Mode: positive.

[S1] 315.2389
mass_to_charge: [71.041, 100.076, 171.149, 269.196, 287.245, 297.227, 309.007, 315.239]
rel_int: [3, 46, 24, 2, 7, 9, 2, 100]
assignment: [null, "C5H10NO+", "C9H19N2O+", null, "C14H31N4O2+ (CO lost)", "C15H29N4O2+ (H2O lost)", null, "C15H31N4O3+ (precursor)"]
Result: Tentative composition C15H31N4O3+. Elutes at 7.0 min.

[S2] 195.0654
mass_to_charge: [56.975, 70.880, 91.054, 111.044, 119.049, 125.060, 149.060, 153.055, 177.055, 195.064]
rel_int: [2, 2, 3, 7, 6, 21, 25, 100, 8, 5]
assignment: [null, null, null, "C6H7O2+ (C4H4O2 lost)", "C8H7O+ (C2H4O3 lost)", "C7H9O2+ (C3H2O2 lost)", "C9H9O2+ (CH2O2 lost)", "C8H9O3+ (C2H2O lost)", "C10H9O3+ (H2O lost)", "C10H11O4+ (precursor)"]
Result: The ion is C10H11O4+. Elutes at 7.0 min.

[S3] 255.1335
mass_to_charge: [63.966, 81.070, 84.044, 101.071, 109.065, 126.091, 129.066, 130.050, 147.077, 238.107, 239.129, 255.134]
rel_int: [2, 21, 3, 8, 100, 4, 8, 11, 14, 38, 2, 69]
assignment: [null, "C6H9+", null, "C4H9N2O+", "C7H9O+", null, "C5H9N2O2+", "C5H8NO3+", "C5H11N2O3+", "C12H16NO4+ (NH3 lost)", null, "C12H19N2O4+ (precursor)"]
Result: The ion is C12H19N2O4+. Class: Carboxylic acids and derivatives. Possibly formed in the source. Elutes at 7.1 min.

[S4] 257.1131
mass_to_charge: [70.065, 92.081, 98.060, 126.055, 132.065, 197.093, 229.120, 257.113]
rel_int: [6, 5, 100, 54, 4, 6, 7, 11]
assignment: ["C4H8N+", null, "C5H8NO+", "C6H8NO2+", null, null, null, "C11H17N2O5+ (precursor)"]
Result: Ion C11H17N2O5+, likely [M+H]+ of C11H16N2O5; structure open. Elutes at 7.2 min.
Structure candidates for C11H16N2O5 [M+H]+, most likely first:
- O=C(O)C1CN(C(=O)CN2CCCC2=O)CCO1, p=19%
- O=CN1CCCC1C(=O)N1CC(O)CC1C(=O)O (in silico), p=10%
- O=C(O)C1CC(O)CN1C(=O)CN1CCCC1=O, p=4%
- something else, p=67%

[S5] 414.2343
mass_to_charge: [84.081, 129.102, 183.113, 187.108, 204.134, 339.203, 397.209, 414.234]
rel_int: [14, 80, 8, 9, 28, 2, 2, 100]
assignment: ["C5H10N+", "C6H13N2O+", "C9H15N2O2+", "C8H15N2O3+", "C8H18N3O3+", null, null, "C18H32N5O6+ (precursor)"]
Result: Ion C18H32N5O6+, likely [M+H]+ of C18H31N5O6; structure open. Class: Polypeptides. Elutes at 7.2 min.
Structure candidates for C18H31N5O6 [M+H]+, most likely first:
- CC(C)C(NC(=O)C1CCC(=O)N1)C(=O)NC(CCCCN)C(=O)NCC(=O)O (in silico), p=20%
- something else, p=80%

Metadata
Species: Homo sapiens
Material: cord serum
Method: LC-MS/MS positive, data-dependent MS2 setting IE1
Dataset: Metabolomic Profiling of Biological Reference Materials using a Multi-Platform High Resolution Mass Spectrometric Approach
